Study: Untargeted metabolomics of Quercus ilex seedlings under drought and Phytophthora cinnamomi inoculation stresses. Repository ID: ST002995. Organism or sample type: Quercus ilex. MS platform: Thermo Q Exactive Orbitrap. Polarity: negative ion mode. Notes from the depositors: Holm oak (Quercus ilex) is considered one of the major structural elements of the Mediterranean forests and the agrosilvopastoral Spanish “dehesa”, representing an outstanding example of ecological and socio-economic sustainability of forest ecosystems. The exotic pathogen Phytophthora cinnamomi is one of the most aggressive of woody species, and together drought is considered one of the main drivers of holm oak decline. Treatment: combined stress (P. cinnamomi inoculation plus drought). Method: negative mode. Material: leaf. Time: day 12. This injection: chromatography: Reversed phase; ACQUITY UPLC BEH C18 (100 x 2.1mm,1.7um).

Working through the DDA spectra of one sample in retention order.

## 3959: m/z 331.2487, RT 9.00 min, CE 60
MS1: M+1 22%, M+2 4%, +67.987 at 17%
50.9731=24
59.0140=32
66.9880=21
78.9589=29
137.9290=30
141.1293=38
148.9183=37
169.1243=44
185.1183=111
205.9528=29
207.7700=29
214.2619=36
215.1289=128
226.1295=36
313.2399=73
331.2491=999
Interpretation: Ion formula C18H35O5-; adduct and structure open.
Peak assignments: 331.2491 precursor; 215.1289 C11H19O4- (C7H16O lost); 185.1183 C10H17O3- (C8H18O2 lost); 169.1243 C10H17O2- (C8H18O3 lost); 141.1293 C9H17O- (C9H18O4 lost); 59.0140 C2H3O2-
Possible structures for C18H36O5 [M-H]- (probability): 0.13 Isophloionolic acid, O=C(O)CCCCCCCC(O)C(O)CCCCCCCCO; 0.05 9,10,11-trihydroxyoctadecanoic acid, CCCCCCCC(O)C(O)C(O)CCCCCCCC(=O)O; 0.03 9,10,13-trihydroxystearic acid, CCCCCC(O)CCC(O)C(O)CCCCCCCC(=O)O; 0.79 other

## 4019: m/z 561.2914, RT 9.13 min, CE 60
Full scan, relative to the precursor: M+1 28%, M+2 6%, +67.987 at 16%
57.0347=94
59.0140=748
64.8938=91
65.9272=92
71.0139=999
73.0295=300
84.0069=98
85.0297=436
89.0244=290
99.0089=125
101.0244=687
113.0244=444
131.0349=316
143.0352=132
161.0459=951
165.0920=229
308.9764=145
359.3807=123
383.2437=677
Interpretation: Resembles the [M+HCOO]- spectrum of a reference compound (CC1(C)C2CCC(COC3OC(COC4OCC(O)(CO)C4O)C(O)C(O)C3O)C1C2, m/z 493.2291); the precursor differs by +C5H8. (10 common, 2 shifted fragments) Formula C26H44O10, [M+HCOO]-. The formula is firmer than the structure.
Peak assignments: 383.2437 C21H35O6- (C6H10O6 lost); 165.0920 C10H13O2-; 161.0459 C6H9O5-; 113.0244 C5H5O3-; 101.0244 C4H5O3-; 99.0089 C4H3O3-; 89.0244 C3H5O3-; 85.0297 C4H5O2-; 73.0295 C3H5O2-; 71.0139 C3H3O2-; 59.0140 C2H3O2-; 57.0347 C3H5O-

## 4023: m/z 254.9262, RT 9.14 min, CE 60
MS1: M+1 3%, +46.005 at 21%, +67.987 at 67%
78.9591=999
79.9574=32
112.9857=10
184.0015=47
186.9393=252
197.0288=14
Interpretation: No confident match or formula.

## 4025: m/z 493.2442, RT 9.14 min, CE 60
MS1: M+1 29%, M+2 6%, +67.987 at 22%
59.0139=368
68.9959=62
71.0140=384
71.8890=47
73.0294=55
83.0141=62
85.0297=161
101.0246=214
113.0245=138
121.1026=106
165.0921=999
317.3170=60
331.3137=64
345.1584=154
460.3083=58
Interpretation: Ion formula probably C26H37O9-.
Peak assignments: 165.0921 C10H13O2-; 121.1026 C9H13-; 113.0245 C5H5O3-; 101.0246 C4H5O3-; 85.0297 C4H5O2-; 83.0141 C4H3O2-; 73.0294 C3H5O2-; 71.0140 C3H3O2-; 59.0139 C2H3O2-

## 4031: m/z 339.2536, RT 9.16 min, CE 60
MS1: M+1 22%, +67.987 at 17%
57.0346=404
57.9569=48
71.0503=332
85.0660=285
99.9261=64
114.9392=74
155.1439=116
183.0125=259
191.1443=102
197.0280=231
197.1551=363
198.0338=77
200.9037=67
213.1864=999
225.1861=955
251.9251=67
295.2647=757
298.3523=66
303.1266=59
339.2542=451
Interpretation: Ion formula C20H35O4-; adduct and structure open.
Peak assignments: 339.2542 precursor; 295.2647 C19H35O2- (CO2 lost); 225.1861 C14H25O2- (C6H10O2 lost); 213.1864 C13H25O2- (C7H10O2 lost); 197.1551 C12H21O2- (C8H14O2 lost); 191.1443 C13H19O- (C7H16O3 lost); 155.1439 C10H19O- (C10H16O3 lost); 85.0660 C5H9O-; 71.0503 C4H7O-; 57.0346 C3H5O-

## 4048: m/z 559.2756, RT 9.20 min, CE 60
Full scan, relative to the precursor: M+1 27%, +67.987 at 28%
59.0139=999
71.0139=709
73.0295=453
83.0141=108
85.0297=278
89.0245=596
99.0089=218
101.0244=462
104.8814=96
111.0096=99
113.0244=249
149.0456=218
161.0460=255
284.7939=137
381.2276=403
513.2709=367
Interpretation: Ion formula C27H43O12-; adduct and structure open. Likely class: Prenol lipids.
Peak assignments: 513.2709 C26H41O10- (CH2O2 lost); 381.2276 C21H33O6- (C6H10O6 lost); 161.0460 C6H9O5-; 149.0456 C5H9O5-; 113.0244 C5H5O3-; 111.0096 C5H3O3-; 101.0244 C4H5O3-; 99.0089 C4H3O3-; 89.0245 C3H5O3-; 85.0297 C4H5O2-; 83.0141 C4H3O2-; 73.0295 C3H5O2-; 71.0139 C3H3O2-; 59.0139 C2H3O2-

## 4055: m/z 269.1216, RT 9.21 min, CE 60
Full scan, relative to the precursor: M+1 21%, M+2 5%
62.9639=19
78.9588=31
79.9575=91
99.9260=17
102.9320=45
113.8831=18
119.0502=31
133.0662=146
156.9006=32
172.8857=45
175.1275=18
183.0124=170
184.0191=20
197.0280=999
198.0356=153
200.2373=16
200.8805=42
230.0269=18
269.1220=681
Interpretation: Ion C14H21O3S-, likely [M-H]- of C14H22O3S; structure open. Likely class: Benzene and substituted derivatives.
Peak assignments: 269.1220 precursor; 198.0356 C9H10O3S-•; 197.0280 C9H9O3S- (C5H12 lost); 183.0124 C8H7O3S- (C6H14 lost); 133.0662 C9H9O- (C5H12O2S lost)
Possible structures for C14H22O3S [M-H]- (probability): 0.19 4-(2,4,4-trimethylpentan-2-yl)benzenesulfonic acid, CC(C)(C)CC(C)(C)c1ccc(S(=O)(=O)O)cc1; 0.13 4-(2-methylheptan-2-yl)benzenesulfonic acid, CCCCCC(C)(C)c1ccc(S(=O)(=O)O)cc1; 0.68 other

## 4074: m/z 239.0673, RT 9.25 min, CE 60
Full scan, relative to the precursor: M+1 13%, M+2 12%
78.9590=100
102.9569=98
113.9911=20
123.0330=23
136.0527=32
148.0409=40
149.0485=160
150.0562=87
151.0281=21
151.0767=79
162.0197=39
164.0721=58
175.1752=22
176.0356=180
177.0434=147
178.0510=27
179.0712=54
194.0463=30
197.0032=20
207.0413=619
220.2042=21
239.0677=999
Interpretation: Ion C10H11N2O5-, likely [M-H]- of C10H12N2O5; structure open. Likely class: Phenols.
Peak assignments: 239.0677 precursor; 207.0413 C9H7N2O4- (CH4O lost); 194.0463 C9H8NO4- (CH3NO lost); 178.0510 C9H8NO3- (CH3NO2 lost); 177.0434 C9H7NO3-•; 176.0356 C9H6NO3- (CH5NO2 lost); 164.0721 C9H10NO2- (CHNO3 lost); 151.0767 C9H11O2- (CN2O3 lost); 150.0562 C8H8NO2- (C2H3NO3 lost); 149.0485 C8H7NO2-•; 148.0409 C8H6NO2- (C2H5NO3 lost)
Possible structures for C10H12N2O5 [M-H]- (probability): 0.22 Dinoterb, CC(C)(C)c1cc([N+](=O)[O-])cc([N+](=O)[O-])c1O; 0.04 4-tert-butyl-2,6-dinitrophenol, CC(C)(C)c1cc([N+](=O)[O-])c(O)c([N+](=O)[O-])c1; 0.74 other

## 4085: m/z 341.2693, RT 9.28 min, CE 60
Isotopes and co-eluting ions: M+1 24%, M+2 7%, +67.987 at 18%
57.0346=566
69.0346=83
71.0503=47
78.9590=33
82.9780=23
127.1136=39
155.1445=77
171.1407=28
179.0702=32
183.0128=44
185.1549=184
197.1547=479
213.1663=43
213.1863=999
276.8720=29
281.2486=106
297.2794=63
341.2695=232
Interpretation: Ion formula C20H37O4-; adduct and structure open.
Peak assignments: 341.2695 precursor; 297.2794 C19H37O2- (CO2 lost); 281.2486 C18H33O2- (C2H4O2 lost); 213.1863 C13H25O2- (C7H12O2 lost); 197.1547 C12H21O2- (C8H16O2 lost); 185.1549 C11H21O2- (C9H16O2 lost); 155.1445 C10H19O- (C10H18O3 lost); 71.0503 C4H7O-; 69.0346 C4H5O-; 57.0346 C3H5O-

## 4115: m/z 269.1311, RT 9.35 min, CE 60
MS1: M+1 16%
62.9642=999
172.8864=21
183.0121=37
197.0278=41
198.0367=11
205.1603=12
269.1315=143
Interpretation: Ion formula C14H22O3P-; adduct and structure open. Likely class: Benzene and substituted derivatives.
Possible structures for C14H23O3P [M-H]- (probability): 0.09 (2,4-ditert-butylphenyl) dihydrogen phosphite, CC(C)(C)c1ccc(OP(O)O)c(C(C)(C)C)c1; 0.07 (3,5-ditert-butylphenyl) dihydrogen phosphite, CC(C)(C)c1cc(OP(O)O)cc(C(C)(C)C)c1; 0.04 (2,6-ditert-butylphenyl) dihydrogen phosphite, CC(C)(C)c1cccc(C(C)(C)C)c1OP(O)O; 0.80 other

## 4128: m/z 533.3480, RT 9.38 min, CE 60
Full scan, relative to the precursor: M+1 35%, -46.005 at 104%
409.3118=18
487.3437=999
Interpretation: Ion formula C31H49O7-; adduct and structure open. Likely class: Prenol lipids.
Peak assignments: 487.3437 C30H47O5- (CH2O2 lost)

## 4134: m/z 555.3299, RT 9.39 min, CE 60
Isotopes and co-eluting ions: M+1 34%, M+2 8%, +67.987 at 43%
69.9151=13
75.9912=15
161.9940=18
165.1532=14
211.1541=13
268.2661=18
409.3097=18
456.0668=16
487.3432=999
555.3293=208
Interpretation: Ion formula C31H48NaO7-; adduct and structure open. This ion alone may not settle the call.
Peak assignments: 555.3293 precursor; 487.3432 C30H47O5- (CHNaO2 lost)

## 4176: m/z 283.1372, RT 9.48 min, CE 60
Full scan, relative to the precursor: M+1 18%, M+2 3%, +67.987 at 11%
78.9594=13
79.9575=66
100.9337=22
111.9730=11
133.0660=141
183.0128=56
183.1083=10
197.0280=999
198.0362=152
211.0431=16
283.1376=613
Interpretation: Ion C15H23O3S-, likely [M-H]- of C15H24O3S; structure open. Likely class: Benzene and substituted derivatives.
Peak assignments: 283.1376 precursor; 198.0362 C9H10O3S-•; 197.0280 C9H9O3S- (C6H14 lost); 183.0128 C8H7O3S- (C7H16 lost); 133.0660 C9H9O- (C6H14O2S lost)
Possible structures for C15H24O3S [M-H]- (probability): 0.17 CCCCCCC(C)(C)c1ccc(S(=O)(=O)O)cc1 (in silico); 0.83 other

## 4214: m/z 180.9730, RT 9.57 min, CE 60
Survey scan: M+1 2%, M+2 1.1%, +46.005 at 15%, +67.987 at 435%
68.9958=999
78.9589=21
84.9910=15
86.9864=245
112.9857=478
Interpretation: Not annotated.

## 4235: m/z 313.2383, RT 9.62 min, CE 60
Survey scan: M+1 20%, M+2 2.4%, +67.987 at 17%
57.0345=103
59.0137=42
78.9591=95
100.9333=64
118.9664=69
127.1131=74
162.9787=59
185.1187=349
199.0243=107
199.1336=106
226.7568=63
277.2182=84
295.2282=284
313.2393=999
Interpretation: Ion C18H33O4-, likely [M-H]- of C18H34O4; structure open.
Peak assignments: 313.2393 precursor; 295.2282 C18H31O3- (H2O lost); 277.2182 C18H29O2- (2 H2O lost); 199.1336 C11H19O3- (C7H14O lost); 185.1187 C10H17O3- (C8H16O lost); 127.1131 C8H15O- (C10H18O3 lost); 59.0137 C2H3O2-; 57.0345 C3H5O-
Possible structures for C18H34O4 [M-H]- (probability): 0.09 CCCCCCC1OC1C(O)CCCCCCCCC(=O)O (in silico); 0.91 other

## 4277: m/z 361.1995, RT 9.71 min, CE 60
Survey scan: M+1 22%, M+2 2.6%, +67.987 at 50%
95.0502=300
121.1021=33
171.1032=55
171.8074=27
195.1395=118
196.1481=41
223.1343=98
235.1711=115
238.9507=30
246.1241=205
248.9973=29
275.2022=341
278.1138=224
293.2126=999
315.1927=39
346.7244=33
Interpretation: Ion C19H30NaO5-, likely [M-H+HCOONa]- of C18H30O3; structure open. This ion alone may not settle the call.
Peak assignments: 293.2126 C18H29O3- (CHNaO2 lost); 278.1138 C13H19NaO5-•; 275.2022 C18H27O2- (CH3NaO3 lost); 246.1241 C13H19NaO3-•; 235.1711 C15H23O2- (C4H7NaO3 lost); 223.1343 C13H19O3- (C6H11NaO2 lost); 195.1395 C12H19O2- (C7H11NaO3 lost); 171.1032 C9H15O3- (C10H15NaO2 lost); 95.0502 C6H7O-

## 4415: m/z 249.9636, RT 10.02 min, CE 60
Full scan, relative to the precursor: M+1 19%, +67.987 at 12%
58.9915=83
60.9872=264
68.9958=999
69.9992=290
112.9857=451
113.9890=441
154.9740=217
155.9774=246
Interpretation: No annotation.

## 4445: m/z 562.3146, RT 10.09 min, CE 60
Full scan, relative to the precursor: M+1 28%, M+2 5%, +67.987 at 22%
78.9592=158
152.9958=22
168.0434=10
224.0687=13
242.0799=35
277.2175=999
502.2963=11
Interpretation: Ion formula C27H49NO9P-; adduct and structure open. Likely class: Glycerophospholipids.
Peak assignments: 277.2175 C18H29O2-; 78.9592 O3P-

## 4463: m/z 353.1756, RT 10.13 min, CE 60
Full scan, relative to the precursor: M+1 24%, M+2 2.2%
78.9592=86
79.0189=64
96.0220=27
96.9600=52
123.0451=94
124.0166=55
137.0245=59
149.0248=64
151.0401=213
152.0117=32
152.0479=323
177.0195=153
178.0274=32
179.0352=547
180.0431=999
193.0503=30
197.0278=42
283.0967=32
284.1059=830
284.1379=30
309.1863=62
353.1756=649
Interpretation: Ion C22H25O4-, likely [M-H]- of C22H26O4; structure open.
Peak assignments: 353.1756 precursor; 309.1863 C21H25O2- (CO2 lost); 284.1059 C17H16O4-•; 180.0431 C9H8O4-•; 179.0352 C9H7O4- (C13H18 lost); 177.0195 C9H5O4- (C13H20 lost); 152.0479 C8H8O3-•; 151.0401 C8H7O3-; 149.0248 C8H5O3-; 137.0245 C7H5O3-; 123.0451 C7H7O2-; 79.0189 C5H3O-
Possible structures for C22H26O4 [M-H]- (probability): 0.09 CC(C)=CCOc1c(C)c(O)c(C(=O)CCc2ccccc2)c(O)c1C (in silico); 0.04 CC(C)=CCOc1c(C)c(O)c(C)c(O)c1C(=O)CCc1ccccc1 (in silico); 0.87 other

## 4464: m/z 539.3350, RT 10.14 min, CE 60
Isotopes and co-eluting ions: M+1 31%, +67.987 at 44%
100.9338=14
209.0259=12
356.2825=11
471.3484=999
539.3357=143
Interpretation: Ion formula C31H48NaO6-; adduct and structure open. This ion alone may not settle the call.
Peak assignments: 539.3357 precursor; 471.3484 C30H47O4- (CHNaO2 lost)

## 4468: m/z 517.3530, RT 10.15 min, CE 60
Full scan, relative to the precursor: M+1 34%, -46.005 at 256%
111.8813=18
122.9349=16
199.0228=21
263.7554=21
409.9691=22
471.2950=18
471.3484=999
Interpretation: Ion formula C31H49O6-; adduct and structure open. Likely class: Prenol lipids.
Peak assignments: 471.3484 C30H47O4- (CH2O2 lost)

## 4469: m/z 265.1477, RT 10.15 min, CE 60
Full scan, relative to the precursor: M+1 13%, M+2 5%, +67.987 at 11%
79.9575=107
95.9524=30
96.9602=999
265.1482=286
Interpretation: [M-H]- of C12H26O4S: Dodecyl sulfate, CCCCCCCCCCCCOS(=O)(=O)O, or an isomer much like it. Likely class: Organic sulfuric acids and derivatives.
Peak assignments: 265.1482 precursor; 96.9602 HO4S- (C12H24 lost)
Possible structures for C12H26O4S [M-H]- (probability): 0.91 Dodecyl sulfate, CCCCCCCCCCCCOS(=O)(=O)O; 0.09 other

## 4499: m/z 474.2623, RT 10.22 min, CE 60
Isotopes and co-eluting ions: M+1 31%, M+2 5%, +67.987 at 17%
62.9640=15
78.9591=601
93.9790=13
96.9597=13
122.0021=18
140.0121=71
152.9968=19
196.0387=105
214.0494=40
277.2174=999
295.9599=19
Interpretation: LPE 18:3, C23H42NO7P, [M-H]-; lysophosphatidylethanolamine by its class-specific fragments.
Peak assignments: 277.2174 C18H29O2- (C5H12NO5P lost); 214.0494 C5H13NO6P-; 196.0387 C5H11NO5P-; 140.0121 C2H7NO4P-; 78.9591 O3P-

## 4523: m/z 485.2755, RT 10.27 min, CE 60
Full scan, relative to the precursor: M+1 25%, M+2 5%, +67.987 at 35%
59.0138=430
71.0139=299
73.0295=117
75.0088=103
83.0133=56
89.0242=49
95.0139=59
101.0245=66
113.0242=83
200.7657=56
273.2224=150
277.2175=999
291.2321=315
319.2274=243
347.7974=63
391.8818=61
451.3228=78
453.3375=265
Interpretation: Ion C25H41O9-, likely [M+HCOO]- of C24H40O7; structure open.
Peak assignments: 319.2274 C20H31O3- (C5H10O6 lost); 277.2175 C18H29O2-; 273.2224 C19H29O-; 113.0242 C5H5O3-; 101.0245 C4H5O3-; 95.0139 C5H3O2-; 89.0242 C3H5O3-; 83.0133 C4H3O2-; 75.0088 C2H3O3-; 73.0295 C3H5O2-; 71.0139 C3H3O2-; 59.0138 C2H3O2-

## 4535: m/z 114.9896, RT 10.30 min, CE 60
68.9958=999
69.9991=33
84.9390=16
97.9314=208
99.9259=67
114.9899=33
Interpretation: Unknown.
